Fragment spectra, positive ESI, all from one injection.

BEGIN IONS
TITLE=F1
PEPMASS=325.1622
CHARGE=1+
325.163 100 C15H26NaO6+ precursor
97.029 50 C5H5O2+
163.039 45 C9H7O3+ (loss of C6H19NaO3)
85.029 7 C4H5O2+
135.044 7 C8H7O2+ (loss of C7H19NaO4)
145.029 5 C9H5O2+ (loss of C6H21NaO4)
127.039 5 C6H7O3+ (loss of C9H19NaO3)
81.070 5 C6H9+
308.330 4
81.034 4 C5H5O+
END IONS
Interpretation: Composition C15H26NaO6+; not identified further. Another ion of the same compound would help confirm this. Confidence 0.95. Eluted at 563 s.

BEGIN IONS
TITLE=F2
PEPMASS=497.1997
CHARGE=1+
497.200 100 C22H34NaO11+ precursor
453.210 44 C21H34NaO9+ (loss of CO2)
85.029 12 C4H5O2+
127.039 12 C6H7O3+
317.209 12 C18H30NaO3+ (loss of C4H4O8)
411.200 11 C19H32NaO8+ (loss of C3H2O3)
109.029 9 C6H5O2+
203.053 9 C6H12NaO6+
81.034 5 C5H5O+
97.029 5 C5H5O2+
END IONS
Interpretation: Ion C22H34NaO11+, likely [M+Na]+ of C22H34O11; structure open. Confidence 0.95. Eluted at 564 s.

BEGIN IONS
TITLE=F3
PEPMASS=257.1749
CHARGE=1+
193.159 100 C13H21O+ (loss of CH2O2 + H2O)
221.154 64 C14H21O2+ (loss of 2 H2O)
97.065 45 C6H9O+ (loss of C8H16O3)
239.164 25 C14H23O3+ (loss of H2O)
113.060 23 C6H9O2+ (loss of C8H16O2)
79.053 21 C6H7+ (loss of C8H18O4)
127.112 17 C8H15O+ (loss of C6H10O3)
125.060 16 C7H9O2+ (loss of C7H16O2)
95.085 14
175.148 14 C13H19+ (loss of CH6O4)
END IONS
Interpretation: Composition C14H25O4+; not identified further. Confidence 1.00. Eluted at 566 s.

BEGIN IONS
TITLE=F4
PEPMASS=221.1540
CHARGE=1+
193.159 100 C13H21O+ (loss of CO)
221.154 23 C14H21O2+ precursor
123.081 15 C8H11O+ (loss of C6H10O)
95.086 8 C7H11+ (loss of C7H10O2)
119.086 6
81.070 6 C6H9+ (loss of C8H12O2)
161.133 5
105.070 5 C8H9+ (loss of C6H12O2)
109.101 5 C8H13+ (loss of C6H8O2)
137.096 4 C9H13O+ (loss of C5H8O)
END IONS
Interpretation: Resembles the [M+H]+ spectrum of Safranal (CC1=C(C=O)C(C)(C)CC=C1, m/z 151.1117); the precursor differs by +C4H6O. So [M+H]+ of C14H20O2. The scaffold is a hypothesis. Co-elutes with F3, which gives this ion as a fragment: possibly formed in the source. Eluted at 566 s.

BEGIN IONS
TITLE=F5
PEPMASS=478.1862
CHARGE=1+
162.022 100 C5H8NO3S+
116.017 38 C4H6NOS+
125.096 24 C8H13O+
107.086 24 C8H11+
144.012 24 C5H6NO2S+
332.117 23 C14H22NO6S+ (loss of C5H10N2O3)
81.070 17 C6H9+
380.132 16
246.116 15 C11H20NO3S+
349.143 13 C14H25N2O6S+ (loss of C5H7NO3)
END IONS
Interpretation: Ion C19H32N3O9S+, likely [M+H]+ of C19H31N3O9S; structure open. Confidence 0.97. Eluted at 576 s.
Candidates for C19H31N3O9S [M+H]+, with the chance of each: NC(CCC(=O)NC(CSC1CC(=O)OC1CCCCCO)C(=O)NCC(=O)O)C(=O)O (in silico) (0.12); other (0.88)

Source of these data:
Organism listed for the study: Solanum lycopersicum
Mass spectrometer: Q Exactive
Study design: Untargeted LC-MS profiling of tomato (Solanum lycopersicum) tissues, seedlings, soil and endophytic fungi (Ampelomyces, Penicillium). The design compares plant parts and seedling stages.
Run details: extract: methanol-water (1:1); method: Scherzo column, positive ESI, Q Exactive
Data set: Tomato Endophyte Positive Mode
Keywords: Tomato, Endophyte
